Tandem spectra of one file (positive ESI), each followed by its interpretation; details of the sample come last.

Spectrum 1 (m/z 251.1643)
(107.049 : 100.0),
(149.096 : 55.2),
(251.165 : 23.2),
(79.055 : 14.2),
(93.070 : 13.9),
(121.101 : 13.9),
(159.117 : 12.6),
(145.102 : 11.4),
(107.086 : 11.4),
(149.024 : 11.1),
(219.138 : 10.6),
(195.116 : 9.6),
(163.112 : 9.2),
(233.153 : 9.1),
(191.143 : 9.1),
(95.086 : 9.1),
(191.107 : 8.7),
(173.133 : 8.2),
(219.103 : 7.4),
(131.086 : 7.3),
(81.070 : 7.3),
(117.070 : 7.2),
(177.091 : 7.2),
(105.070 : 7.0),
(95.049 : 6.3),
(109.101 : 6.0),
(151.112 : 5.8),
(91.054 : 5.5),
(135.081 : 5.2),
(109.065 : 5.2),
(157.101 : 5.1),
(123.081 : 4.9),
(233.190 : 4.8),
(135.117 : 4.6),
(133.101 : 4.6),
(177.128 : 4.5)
Composition C15H23O3+; not identified further. Observed at 10.0 min.
Assigned peaks: 79.055: C6H7+; 81.070: C6H9+; 91.054: C7H7+; 93.070: C7H9+; 95.049: C6H7O+; 95.086: C7H11+; 105.070: C8H9+; 107.049: C7H7O+; 107.086: C8H11+; 109.065: C7H9O+; 109.101: C8H13+; 117.070: C9H9+; 121.101: C9H13+; 123.081: C8H11O+; 131.086: C10H11+; 133.101: C10H13+; 135.081: C9H11O+; 135.117: C10H15+; 145.102: C11H13+; 149.096: C10H13O+; 151.112: C10H15O+; 157.101: C12H13+ (loss of C3H10O3); 159.117: C12H15+ (loss of C3H8O3); 163.112: C11H15O+ (loss of C4H8O2); 173.133: C13H17+ (loss of C2H6O3); 177.091: C11H13O2+ (loss of C4H10O); 177.128: C12H17O+ (loss of C3H6O2); 191.107: C12H15O2+ (loss of C3H8O); 191.143: C13H19O+ (loss of C2H4O2); 219.138: C14H19O2+ (loss of CH4O); 233.153: C15H21O2+ (loss of H2O); 251.165: precursor

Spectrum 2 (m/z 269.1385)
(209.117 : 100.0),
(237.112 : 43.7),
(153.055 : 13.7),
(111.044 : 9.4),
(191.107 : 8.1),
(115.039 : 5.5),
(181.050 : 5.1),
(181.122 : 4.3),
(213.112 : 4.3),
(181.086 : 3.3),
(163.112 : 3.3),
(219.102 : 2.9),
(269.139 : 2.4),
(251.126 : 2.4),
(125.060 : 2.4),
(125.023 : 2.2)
Composition C14H21O5+; not identified further. Observed at 10.0 min.
Assigned peaks: 111.044: C6H7O2+; 115.039: C5H7O3+; 153.055: C8H9O3+; 181.050: C9H9O4+ (loss of C5H12O); 181.122: C11H17O2+ (loss of C3H4O3); 191.107: C12H15O2+ (loss of C2H6O3); 209.117: C12H17O3+ (loss of C2H4O2); 213.112: C11H17O4+ (loss of C3H4O); 237.112: C13H17O4+ (loss of CH4O); 269.139: precursor

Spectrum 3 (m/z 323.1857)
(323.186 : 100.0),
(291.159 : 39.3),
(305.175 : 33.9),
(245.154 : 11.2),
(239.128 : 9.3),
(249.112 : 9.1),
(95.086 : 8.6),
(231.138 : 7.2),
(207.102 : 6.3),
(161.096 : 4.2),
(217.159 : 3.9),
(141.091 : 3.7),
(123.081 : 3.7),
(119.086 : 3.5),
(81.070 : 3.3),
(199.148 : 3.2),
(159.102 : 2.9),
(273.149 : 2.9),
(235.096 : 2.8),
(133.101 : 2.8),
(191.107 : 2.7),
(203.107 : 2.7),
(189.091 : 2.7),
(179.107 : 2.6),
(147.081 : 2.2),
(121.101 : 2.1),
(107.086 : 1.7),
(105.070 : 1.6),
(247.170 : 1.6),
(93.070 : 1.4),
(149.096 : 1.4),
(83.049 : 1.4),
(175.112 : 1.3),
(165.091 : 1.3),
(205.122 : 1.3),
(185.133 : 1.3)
C18H27O5+; most likely C18H26O5 as [M+H]+. No structure assigned. Observed at 10.0 min.
Assigned peaks: 81.070: C6H9+; 95.086: C7H11+; 105.070: C8H9+; 107.086: C8H11+; 119.086: C9H11+; 121.101: C9H13+; 123.081: C8H11O+; 133.101: C10H13+; 141.091: C8H13O2+; 147.081: C10H11O+; 159.102: C8H15O3+; 161.096: C11H13O+; 179.107: C11H15O2+; 189.091: C12H13O2+; 191.107: C12H15O2+; 199.148: C15H19+; 203.107: C13H15O2+; 207.102: C12H15O3+; 217.159: C15H21O+; 231.138: C15H19O2+ (loss of C3H8O3); 235.096: C13H15O4+ (loss of C5H12O); 239.128: C13H19O4+ (loss of C5H8O); 245.154: C16H21O2+ (loss of C2H6O3); 249.112: C14H17O4+ (loss of C4H10O); 273.149: C17H21O3+ (loss of CH6O2); 291.159: C17H23O4+ (loss of CH4O); 305.175: C18H25O4+ (loss of H2O); 323.186: precursor

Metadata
Source given for the study: Ocean Environmental Samples
Acquired on: Q Exactive
Method: Q Exactive
Dataset: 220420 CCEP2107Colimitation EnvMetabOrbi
